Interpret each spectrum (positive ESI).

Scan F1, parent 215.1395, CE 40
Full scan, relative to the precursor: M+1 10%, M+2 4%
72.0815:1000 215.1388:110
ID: Ion C10H19N2O3+, likely [M+H]+ of C10H18N2O3; structure open. Likely class: Carboxylic acids and derivatives. Confidence 0.99. Retention 71 s.
Chance of each structure for C10H18N2O3 [M+H]+: CC(C(=O)N1CCCC1C(=O)O)N(C)C 0.12; not listed 0.88
Fragment ions: 72.0815 C4H10N+; 215.1388 C10H19N2O3+ precursor

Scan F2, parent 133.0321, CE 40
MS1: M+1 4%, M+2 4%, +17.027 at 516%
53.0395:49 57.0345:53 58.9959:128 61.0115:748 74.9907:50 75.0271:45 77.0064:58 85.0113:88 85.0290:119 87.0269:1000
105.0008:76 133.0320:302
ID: Composition C5H9O2S+; not identified further. Likely class: Lactones. Confidence 1.00. Retention 70 s.
Fragment ions: 53.0395 C4H5+ (loss of CH4O2S); 57.0345 C3H5O+ (loss of C2H4OS); 58.9959 C2H3S+ (loss of C3H6O2); 61.0115 C2H5S+ (loss of C3H4O2); 74.9907 C2H3OS+ (loss of C3H6O); 75.0271 C3H7S+ (loss of C2H2O2); 77.0064 C2H5OS+ (loss of C3H4O); 85.0113 C4H5S+ (loss of CH4O2); 85.0290 C4H5O2+ (loss of CH4S); 87.0269 C4H7S+ (loss of CH2O2); 105.0008 C3H5O2S+ (loss of C2H4); 133.0320 C5H9O2S+ precursor

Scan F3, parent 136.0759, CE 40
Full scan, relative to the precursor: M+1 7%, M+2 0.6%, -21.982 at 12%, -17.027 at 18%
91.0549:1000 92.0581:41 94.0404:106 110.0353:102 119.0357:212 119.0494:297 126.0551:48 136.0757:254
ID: Composition C8H10NO+; not identified further. Possibly formed in the source. Confidence 1.00. Retention 74 s.
Fragment ions: 91.0549 C7H7+ (loss of CH3NO); 119.0494 C8H7O+ (loss of NH3); 136.0757 C8H10NO+ precursor

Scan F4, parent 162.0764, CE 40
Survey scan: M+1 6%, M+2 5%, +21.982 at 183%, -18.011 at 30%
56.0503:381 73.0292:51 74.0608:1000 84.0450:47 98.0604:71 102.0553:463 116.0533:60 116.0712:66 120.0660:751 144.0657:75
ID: Ion C6H12NO4+, likely [M+H]+ of C6H11NO4; structure open. Likely class: Carboxylic acids and derivatives. Confidence 0.98. Retention 73 s.
Chance of each structure for C6H11NO4 [M+H]+: N-acetyl-threonine, CC(=O)NC(C(=O)O)C(C)O 0.16; not listed 0.84
Fragment ions: 56.0503 C3H6N+; 73.0292 C3H5O2+ (loss of C3H7NO2); 74.0608 C3H8NO+ (loss of C3H4O3); 84.0450 C4H6NO+ (loss of C2H6O3); 98.0604 C5H8NO+ (loss of CH2O2 + H2O); 102.0553 C4H8NO2+ (loss of C2H4O2); 116.0712 C5H10NO2+ (loss of CH2O2); 120.0660 C4H10NO3+ (loss of C2H2O); 144.0657 C6H10NO3+ (loss of H2O)

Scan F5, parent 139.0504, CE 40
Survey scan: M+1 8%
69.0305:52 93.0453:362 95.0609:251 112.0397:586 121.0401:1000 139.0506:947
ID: Tentative: Urocanic acid (C6H6N2O2, [M+H]+), O=C(O)C=Cc1c[nH]cn1, or a close isomer. Class: Organoheterocyclic compounds > Azoles. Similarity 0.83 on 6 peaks. Retention 71 s.
Fragment ions: 93.0453 C5H5N2+ (loss of CH2O2); 95.0609 C5H7N2+ (loss of CO2); 121.0401 C6H5N2O+ (loss of H2O)

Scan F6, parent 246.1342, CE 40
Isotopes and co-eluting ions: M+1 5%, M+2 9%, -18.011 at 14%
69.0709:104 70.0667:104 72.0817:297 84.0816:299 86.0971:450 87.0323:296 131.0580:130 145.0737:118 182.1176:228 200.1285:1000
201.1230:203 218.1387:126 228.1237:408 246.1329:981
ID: Not annotated. Retention 86 s.

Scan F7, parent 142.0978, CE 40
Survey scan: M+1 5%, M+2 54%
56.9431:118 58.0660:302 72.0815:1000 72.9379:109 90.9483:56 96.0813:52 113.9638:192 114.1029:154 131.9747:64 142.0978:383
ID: Composition C6H12N3O+; not identified further. Confidence 0.95. Retention 78 s.
Chance of each structure for C6H11N3O [M+H]+: 2-imino-1,5,5-trimethylimidazolidin-4-one, CN1C(=N)NC(=O)C1(C)C 0.31; not listed 0.69
Fragment ions: 58.0660 C3H8N+ (loss of C3H4N2O); 72.0815 C4H10N+ (loss of C2H2N2O); 114.1029 C5H12N3+ (loss of CO); 142.0978 C6H12N3O+ precursor

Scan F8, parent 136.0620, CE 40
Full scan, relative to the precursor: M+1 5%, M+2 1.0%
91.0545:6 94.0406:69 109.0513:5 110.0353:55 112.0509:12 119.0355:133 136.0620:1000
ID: Composition C5H6N5+; not identified further. Confidence 1.00. Retention 71 s.
Fragment ions: 94.0406 C4H4N3+ (loss of CH2N2); 109.0513 C4H5N4+ (loss of HCN); 119.0355 C5H3N4+ (loss of NH3); 136.0620 C5H6N5+ precursor

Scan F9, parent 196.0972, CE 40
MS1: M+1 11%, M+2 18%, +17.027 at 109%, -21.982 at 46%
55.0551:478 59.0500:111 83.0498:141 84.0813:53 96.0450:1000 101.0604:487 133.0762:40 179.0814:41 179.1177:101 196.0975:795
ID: Composition C10H14NO3+; not identified further. Confidence 0.99. Retention 82 s.
Fragment ions: 55.0551 C4H7+; 59.0500 C3H7O+; 83.0498 C5H7O+; 84.0813 C5H10N+; 96.0450 C5H6NO+; 101.0604 C5H9O2+ (loss of C5H5NO); 196.0975 C10H14NO3+ precursor

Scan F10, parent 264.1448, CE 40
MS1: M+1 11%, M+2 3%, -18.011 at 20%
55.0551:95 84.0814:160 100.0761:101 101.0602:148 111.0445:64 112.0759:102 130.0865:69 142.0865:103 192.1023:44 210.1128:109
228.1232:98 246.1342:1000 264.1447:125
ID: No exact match. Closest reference: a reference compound, CC(CO)NC(C=O)C(O)C(O)C(O)CO ([M+H]+ 238.1285), shifted by +26.0157 (+C2H2). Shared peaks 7, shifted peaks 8. Likely C11H21NO6, observed as [M+H]+. Treat the relationship as a lead only. Retention 70 s.
Fragment ions: 84.0814 C5H10N+; 100.0761 C5H10NO+; 111.0445 C6H7O2+; 112.0759 C6H10NO+; 130.0865 C6H12NO2+; 142.0865 C7H12NO2+; 192.1023 C11H14NO2+ (loss of H8O4); 210.1128 C11H16NO3+ (loss of 3 H2O); 228.1232 C11H18NO4+ (loss of 2 H2O); 246.1342 C11H20NO5+ (loss of H2O); 264.1447 C11H22NO6+ precursor

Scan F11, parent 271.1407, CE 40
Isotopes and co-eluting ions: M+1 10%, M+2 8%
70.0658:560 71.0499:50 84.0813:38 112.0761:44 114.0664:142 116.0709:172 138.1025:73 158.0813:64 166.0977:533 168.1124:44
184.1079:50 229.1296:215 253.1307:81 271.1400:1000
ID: Ion C11H19N4O4+, likely [M+H]+ of C11H18N4O4; structure open. Likely class: Carboxylic acids and derivatives. Confidence 0.98. Retention 73 s.
Chance of each structure for C11H18N4O4 [M+H]+: CC(=O)NC(CCCN=C1NC(=O)C(C)N1)C(=O)O (in silico) 0.20; not listed 0.80
Fragment ions: 70.0658 C4H8N+; 71.0499 C4H7O+; 84.0813 C5H10N+; 112.0761 C6H10NO+; 114.0664 C4H8N3O+; 116.0709 C5H10NO2+; 138.1025 C7H12N3+; 158.0813 C7H12NO3+; 166.0977 C8H12N3O+; 184.1079 C8H14N3O2+ (loss of C3H5NO2); 229.1296 C9H17N4O3+ (loss of C2H2O); 253.1307 C11H17N4O3+ (loss of H2O); 271.1400 C11H19N4O4+ precursor

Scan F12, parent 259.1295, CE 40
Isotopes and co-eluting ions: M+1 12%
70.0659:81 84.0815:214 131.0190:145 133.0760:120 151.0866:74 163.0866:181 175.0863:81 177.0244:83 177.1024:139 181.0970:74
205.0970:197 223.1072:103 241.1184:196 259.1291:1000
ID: Ion C11H19N2O5+, likely [M+H]+ of C11H18N2O5; structure open. Likely class: Diazines. Confidence 0.97. Retention 80 s.
Chance of each structure for C11H18N2O5 [M+H]+: 4-[5-(2,3-dihydroxypropyl)pyrazin-2-yl]butane-1,2,3-triol, OCC(O)Cc1cnc(CC(O)C(O)CO)cn1 0.11; 4-[6-(2,3-dihydroxypropyl)pyrazin-2-yl]butane-1,2,3-triol, OCC(O)Cc1cncc(CC(O)C(O)CO)n1 0.06; not listed 0.83
Fragment ions: 70.0659 C4H8N+; 84.0815 C5H10N+; 133.0760 C8H9N2+; 151.0866 C8H11N2O+; 163.0866 C9H11N2O+ (loss of C2H8O4); 175.0863 C10H11N2O+ (loss of CH8O4); 177.1024 C10H13N2O+ (loss of CH6O4); 181.0970 C9H13N2O2+ (loss of C2H6O3); 205.0970 C11H13N2O2+ (loss of 3 H2O); 241.1184 C11H17N2O4+ (loss of H2O); 259.1291 C11H19N2O5+ precursor

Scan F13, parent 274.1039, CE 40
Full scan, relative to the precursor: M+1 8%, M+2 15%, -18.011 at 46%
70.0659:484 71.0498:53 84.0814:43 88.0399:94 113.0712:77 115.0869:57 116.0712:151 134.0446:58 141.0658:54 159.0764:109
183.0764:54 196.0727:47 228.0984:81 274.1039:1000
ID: Best ion formula, uncertain: C10H16N3O6+. Confidence 0.81. Retention 76 s.
Fragment ions: 70.0659 C4H8N+; 71.0498 C4H7O+; 84.0814 C5H10N+; 88.0399 C3H6NO2+; 113.0712 C5H9N2O+; 115.0869 C5H11N2O+; 116.0712 C5H10NO2+; 134.0446 C4H8NO4+; 141.0658 C6H9N2O2+; 159.0764 C6H11N2O3+; 183.0764 C8H11N2O3+ (loss of C2H5NO3); 196.0727 C8H10N3O3+ (loss of C2H6O3); 228.0984 C9H14N3O4+ (loss of CH2O2); 274.1039 C10H16N3O6+ precursor

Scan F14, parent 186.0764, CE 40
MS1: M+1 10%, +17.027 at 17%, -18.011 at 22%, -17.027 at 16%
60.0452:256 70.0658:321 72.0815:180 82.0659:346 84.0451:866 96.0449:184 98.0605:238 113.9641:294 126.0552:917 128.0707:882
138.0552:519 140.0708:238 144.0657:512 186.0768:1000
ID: Composition C8H12NO4+; not identified further. Confidence 1.00. Retention 82 s.
Chance of each structure: N-acetylglucosamine, CC(=O)NC1C(O)OC(CO)C(O)C1O as [M+H-2H2O]+ 0.11; CC(=O)NC1C2OCC(O2)C(O)C1O as [M+H-H2O]+ 0.08; N-Acetyl-D-Mannosamine, CC(=O)NC(C=O)C(O)C(O)C(O)CO as [M+H-2H2O]+ 0.04; not listed 0.77
Fragment ions: 60.0452 C2H6NO+; 70.0658 C4H8N+; 72.0815 C4H10N+; 82.0659 C5H8N+; 84.0451 C4H6NO+; 96.0449 C5H6NO+ (loss of C3H6O3); 98.0605 C5H8NO+ (loss of C3H4O3); 126.0552 C6H8NO2+ (loss of C2H4O2); 128.0707 C6H10NO2+ (loss of C2H2O2); 138.0552 C7H8NO2+ (loss of CH4O2); 140.0708 C7H10NO2+ (loss of CH2O2); 144.0657 C6H10NO3+ (loss of C2H2O); 186.0768 C8H12NO4+ precursor

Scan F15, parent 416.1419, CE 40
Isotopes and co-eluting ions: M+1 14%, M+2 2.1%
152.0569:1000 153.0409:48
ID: Ion C15H22N5O9+, likely [M+H]+ of C15H21N5O9; structure open. Likely class: Purine nucleosides. Confidence 0.96. Retention 74 s.

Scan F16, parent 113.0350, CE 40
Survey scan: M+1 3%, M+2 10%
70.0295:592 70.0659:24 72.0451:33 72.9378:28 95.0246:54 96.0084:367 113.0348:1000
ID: Level 2: Uracil | C4H4N2O2 | [M+H]+ | O=c1cc[nH]c(=O)[nH]1. (Organoheterocyclic compounds > Diazines). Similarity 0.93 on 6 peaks. Retention 73 s.
Fragment ions: 70.0295 C3H4NO+ (loss of HNCO); 95.0246 C4H3N2O+ (loss of H2O); 96.0084 C4H2NO2+ (loss of NH3); 113.0348 C4H5N2O2+ precursor

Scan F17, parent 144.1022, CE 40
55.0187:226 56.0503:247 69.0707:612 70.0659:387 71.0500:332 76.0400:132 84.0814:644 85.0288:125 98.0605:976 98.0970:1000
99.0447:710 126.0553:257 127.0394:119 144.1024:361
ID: Composition C7H14NO2+; not identified further. Confidence 0.98. Retention 83 s.
Fragment ions: 55.0187 C3H3O+ (loss of C4H11NO); 56.0503 C3H6N+ (loss of C4H8O2); 69.0707 C5H9+ (loss of C2H5NO2); 70.0659 C4H8N+ (loss of C3H6O2); 71.0500 C4H7O+ (loss of C3H7NO); 76.0400 C2H6NO2+ (loss of C5H8); 84.0814 C5H10N+ (loss of C2H4O2); 85.0288 C4H5O2+ (loss of C3H9N); 98.0605 C5H8NO+ (loss of C2H6O); 98.0970 C6H12N+ (loss of CH2O2); 99.0447 C5H7O2+ (loss of C2H7N); 144.1024 C7H14NO2+ precursor

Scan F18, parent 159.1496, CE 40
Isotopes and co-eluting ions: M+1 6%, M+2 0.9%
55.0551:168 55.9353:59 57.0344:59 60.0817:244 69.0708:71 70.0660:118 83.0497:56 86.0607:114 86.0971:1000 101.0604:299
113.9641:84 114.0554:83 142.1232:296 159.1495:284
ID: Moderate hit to C3:0 Cadaverine, CCC(=O)NCCCCCN; C8H18N2O as [M+H]+. The formula is firmer than the structure. Retention 78 s.
Fragment ions: 55.0551 C4H7+; 57.0344 C3H5O+; 60.0817 C3H10N+ (loss of C5H9NO); 69.0708 C5H9+ (loss of C3H10N2O); 70.0660 C4H8N+ (loss of C4H11NO); 83.0497 C5H7O+ (loss of C3H12N2); 86.0607 C4H8NO+ (loss of C4H11N); 86.0971 C5H12N+ (loss of C3H7NO); 142.1232 C8H16NO+ (loss of NH3); 159.1495 C8H19N2O+ precursor

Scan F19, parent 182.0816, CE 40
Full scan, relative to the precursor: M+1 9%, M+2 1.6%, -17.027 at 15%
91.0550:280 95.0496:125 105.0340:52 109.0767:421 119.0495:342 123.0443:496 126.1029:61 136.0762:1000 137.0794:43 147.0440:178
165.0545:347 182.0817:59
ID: Neutral formula C9H11NO3 ([M+H]+); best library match Tyrosine, SMILES NC(Cc1ccc(O)cc1)C(=O)O. Compound class: Organic acids and derivatives / Carboxylic acids and derivatives. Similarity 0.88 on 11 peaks. Retention 72 s.
Fragment ions: 91.0550 C7H7+ (loss of C2H5NO3); 95.0496 C6H7O+ (loss of C3H5NO2); 119.0495 C8H7O+ (loss of CH5NO2); 123.0443 C7H7O2+ (loss of C2H5NO); 136.0762 C8H10NO+ (loss of CH2O2); 147.0440 C9H7O2+ (loss of H2O + NH3); 165.0545 C9H9O3+ (loss of NH3); 182.0817 C9H12NO3+ precursor

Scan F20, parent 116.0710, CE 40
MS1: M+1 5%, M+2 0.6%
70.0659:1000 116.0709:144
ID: Composition C5H10NO2+; not identified further. Likely class: Carboxylic acids and derivatives. Possibly formed in the source. Confidence 1.00. Retention 59 s.
Fragment ions: 70.0659 C4H8N+ (loss of CH2O2); 116.0709 C5H10NO2+ precursor

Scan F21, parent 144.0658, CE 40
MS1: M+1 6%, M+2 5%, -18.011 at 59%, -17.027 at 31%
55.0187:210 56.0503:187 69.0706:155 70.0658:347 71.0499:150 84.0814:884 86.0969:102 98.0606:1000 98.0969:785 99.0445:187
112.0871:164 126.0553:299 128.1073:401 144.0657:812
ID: Composition C6H10NO3+; not identified further. This ion alone may not settle the call. Confidence 0.97. Retention 79 s.
Fragment ions: 55.0187 C3H3O+ (loss of C3H7NO2); 69.0706 C5H9+ (loss of CHNO3); 71.0499 C4H7O+ (loss of C2H3NO2); 99.0445 C5H7O2+ (loss of CH3NO); 144.0657 C6H10NO3+ precursor

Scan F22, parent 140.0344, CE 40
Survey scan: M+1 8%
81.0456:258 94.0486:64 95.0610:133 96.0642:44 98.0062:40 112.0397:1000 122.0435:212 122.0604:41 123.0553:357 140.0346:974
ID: Ion C6H6NO3+, likely [M+H]+ of C6H5NO3; structure open. Confidence 0.97. Retention 71 s.
Chance of each structure for C6H5NO3 [M+H]+: 3-hydroxypicolinic acid, O=C(O)c1ncccc1O 0.23; not listed 0.77
Fragment ions: 112.0397 C5H6NO2+ (loss of CO); 140.0346 C6H6NO3+ precursor

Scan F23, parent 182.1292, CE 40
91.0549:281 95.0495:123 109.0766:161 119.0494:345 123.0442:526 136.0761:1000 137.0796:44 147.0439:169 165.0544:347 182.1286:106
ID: Composition C9H16N3O+; not identified further. Confidence 0.95. Retention 73 s.
Fragment ions: 91.0549 C7H7+ (loss of C2H9N3O); 95.0495 C6H7O+ (loss of C3H9N3); 109.0766 C6H9N2+ (loss of C3H7NO); 136.0761 C8H10NO+ (loss of CH6N2); 182.1286 C9H16N3O+ precursor

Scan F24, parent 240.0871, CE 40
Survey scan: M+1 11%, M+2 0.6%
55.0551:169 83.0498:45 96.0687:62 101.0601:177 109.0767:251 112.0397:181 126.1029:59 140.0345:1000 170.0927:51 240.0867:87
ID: Ion C11H14NO5+, likely [M+H]+ of C11H13NO5; structure open. Likely class: Pyridines and derivatives. Confidence 0.92. Retention 85 s.
Fragment ions: 55.0551 C4H7+; 83.0498 C5H7O+; 101.0601 C5H9O2+; 112.0397 C5H6NO2+; 140.0345 C6H6NO3+; 240.0867 C11H14NO5+ precursor

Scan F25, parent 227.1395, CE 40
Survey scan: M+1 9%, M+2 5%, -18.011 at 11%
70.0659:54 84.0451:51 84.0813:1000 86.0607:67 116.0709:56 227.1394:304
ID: Ion C11H19N2O3+, likely [M+H]+ of C11H18N2O3; structure open. Likely class: Carboxylic acids and derivatives. Confidence 0.96. Retention 74 s.
Chance of each structure for C11H18N2O3 [M+H]+: 1-(piperidine-2-carbonyl)pyrrolidine-2-carboxylic acid, O=C(O)C1CCCN1C(=O)C1CCCCN1 0.45; CC1CCNC1C(=O)N1CCCC1C(=O)O 0.04; not listed 0.51
Fragment ions: 70.0659 C4H8N+; 84.0451 C4H6NO+; 84.0813 C5H10N+; 86.0607 C4H8NO+; 116.0709 C5H10NO2+; 227.1394 C11H19N2O3+ precursor

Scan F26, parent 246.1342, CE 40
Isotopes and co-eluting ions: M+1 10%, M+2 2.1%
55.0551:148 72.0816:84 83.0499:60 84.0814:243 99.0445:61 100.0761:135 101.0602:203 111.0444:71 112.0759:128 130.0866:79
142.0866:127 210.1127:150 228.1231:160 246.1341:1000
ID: Composition C11H20NO5+; not identified further. Confidence 0.99. Retention 73 s.
Fragment ions: 55.0551 C4H7+; 72.0816 C4H10N+; 83.0499 C5H7O+; 84.0814 C5H10N+; 99.0445 C5H7O2+; 100.0761 C5H10NO+; 101.0602 C5H9O2+; 111.0444 C6H7O2+; 112.0759 C6H10NO+; 130.0866 C6H12NO2+; 142.0866 C7H12NO2+; 210.1127 C11H16NO3+ (loss of 2 H2O); 228.1231 C11H18NO4+ (loss of H2O); 246.1341 C11H20NO5+ precursor

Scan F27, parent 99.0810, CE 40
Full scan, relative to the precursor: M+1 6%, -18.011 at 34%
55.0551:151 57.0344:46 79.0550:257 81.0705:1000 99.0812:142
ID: Ion C6H11O+, likely [M+H]+ of C6H10O; structure open. Confidence 0.79. Retention 81 s.
Chance of each structure for C6H10O [M+H]+: Cyclohexanone, O=C1CCCCC1 0.18; 3-methylcyclopentanone, CC1CCC(=O)C1 0.08; 4-hexen-3-one, CC=CC(=O)CC 0.07; not listed 0.67
Fragment ions: 55.0551 C4H7+ (loss of C2H4O); 57.0344 C3H5O+ (loss of C3H6); 81.0705 C6H9+ (loss of H2O); 99.0812 C6H11O+ precursor

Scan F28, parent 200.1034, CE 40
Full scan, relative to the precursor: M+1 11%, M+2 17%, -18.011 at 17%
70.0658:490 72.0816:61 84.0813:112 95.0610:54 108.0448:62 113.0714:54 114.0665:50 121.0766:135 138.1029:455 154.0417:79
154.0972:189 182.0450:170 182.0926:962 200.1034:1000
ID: Ion C8H14N3O3+, likely [M+H]+ of C8H13N3O3; structure open. Likely class: Carboxylic acids and derivatives. Confidence 0.72. Retention 75 s.
Fragment ions: 70.0658 C4H8N+; 72.0816 C4H10N+; 84.0813 C5H10N+; 95.0610 C5H7N2+; 108.0448 C6H6NO+ (loss of C2H8N2O2); 113.0714 C5H9N2O+ (loss of C3H5NO2); 114.0665 C4H8N3O+ (loss of C4H6O2); 121.0766 C7H9N2+ (loss of CH5NO3); 138.1029 C7H12N3+ (loss of CH2O3); 154.0972 C7H12N3O+ (loss of CH2O2); 182.0926 C8H12N3O2+ (loss of H2O); 200.1034 C8H14N3O3+ precursor

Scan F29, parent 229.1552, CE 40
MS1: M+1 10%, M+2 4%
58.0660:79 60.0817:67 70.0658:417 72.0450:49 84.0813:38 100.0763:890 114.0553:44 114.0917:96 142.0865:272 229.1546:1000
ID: Composition C11H21N2O3+; not identified further. Confidence 0.97. Retention 71 s.
Chance of each structure: Tmap, CC(C(=O)N1CCCC1C(=O)[O-])[N+](C)(C)C as [M]+ 0.23; C[N+](C)(C)CCC(=O)N1CCCC1C(=O)O as [M]+ (in silico) 0.03; not listed 0.74
Fragment ions: 58.0660 C3H8N+; 60.0817 C3H10N+; 70.0658 C4H8N+; 72.0450 C3H6NO+; 84.0813 C5H10N+; 100.0763 C5H10NO+; 114.0553 C5H8NO2+; 114.0917 C6H12NO+; 142.0865 C7H12NO2+ (loss of C4H9NO); 229.1546 C11H21N2O3+ precursor

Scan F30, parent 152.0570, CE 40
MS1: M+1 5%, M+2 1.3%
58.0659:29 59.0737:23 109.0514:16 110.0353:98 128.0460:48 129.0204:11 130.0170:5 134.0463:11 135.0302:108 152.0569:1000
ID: [M+H]+ of guanine (C5H5N5O); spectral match. Nc1nc(=O)c2[nH]cnc2[nH]1 Isomers are not excluded. Compound class: Imidazopyrimidines. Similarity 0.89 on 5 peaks. Retention 67 s.
Fragment ions: 109.0514 C4H5N4+ (loss of HNCO); 110.0353 C4H4N3O+ (loss of CH2N2); 134.0463 C5H4N5+ (loss of H2O); 135.0302 C5H3N4O+ (loss of NH3); 152.0569 C5H6N5O+ precursor

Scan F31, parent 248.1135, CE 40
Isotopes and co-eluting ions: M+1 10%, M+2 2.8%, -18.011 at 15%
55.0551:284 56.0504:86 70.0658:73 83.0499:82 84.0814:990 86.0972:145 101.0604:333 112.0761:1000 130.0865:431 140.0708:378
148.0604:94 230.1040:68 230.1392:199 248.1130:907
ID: Best ion formula, uncertain: C10H18NO6+. Confidence 0.85. Retention 76 s.
Fragment ions: 55.0551 C4H7+; 56.0504 C3H6N+; 70.0658 C4H8N+; 83.0499 C5H7O+; 84.0814 C5H10N+; 86.0972 C5H12N+; 101.0604 C5H9O2+; 112.0761 C6H10NO+; 130.0865 C6H12NO2+; 140.0708 C7H10NO2+; 148.0604 C5H10NO4+; 230.1040 C10H16NO5+ (loss of H2O); 248.1130 C10H18NO6+ precursor

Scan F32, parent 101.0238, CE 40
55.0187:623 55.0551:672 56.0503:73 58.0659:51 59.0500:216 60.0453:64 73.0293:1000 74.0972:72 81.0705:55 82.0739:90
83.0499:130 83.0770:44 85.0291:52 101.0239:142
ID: Composition C4H5O3+; not identified further. Confidence 1.00. Retention 80 s.
Chance of each structure for C4H6O4 [M+H-H2O]+: Succinic acid, O=C(O)CCC(=O)O 0.30; Methylmalonic acid, CC(C(=O)O)C(=O)O 0.06; not listed 0.64
Fragment ions: 55.0187 C3H3O+ (loss of CH2O2); 73.0293 C3H5O2+ (loss of CO); 101.0239 C4H5O3+ precursor

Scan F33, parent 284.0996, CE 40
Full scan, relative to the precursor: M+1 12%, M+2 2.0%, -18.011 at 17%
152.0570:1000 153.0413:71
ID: Ion C10H14N5O5+, likely [M+H]+ of C10H13N5O5; structure open. Likely class: Purine nucleosides. Confidence 1.00. Retention 81 s.
Chance of each structure for C10H13N5O5 [M+H]+: Guanosine, Nc1nc2c(ncn2C2OC(CO)C(O)C2O)c(=O)[nH]1 0.43; not listed 0.57
Fragment ions: 152.0570 C5H6N5O+; 153.0413 C5H5N4O2+

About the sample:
Sample origin: Mus musculus
Acquired on: ABI Sciex 5600 TripleTOF
Preparation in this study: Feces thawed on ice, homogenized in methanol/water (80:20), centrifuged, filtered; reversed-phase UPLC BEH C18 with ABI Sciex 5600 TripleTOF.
Run details: treatment: ovariectomy plus saline injection; material: Feces; sample source: feces; chromatography: Reversed phase; ACQUITY UPLC BEH C18 (100 x 2.1mm,1.7um)
Project: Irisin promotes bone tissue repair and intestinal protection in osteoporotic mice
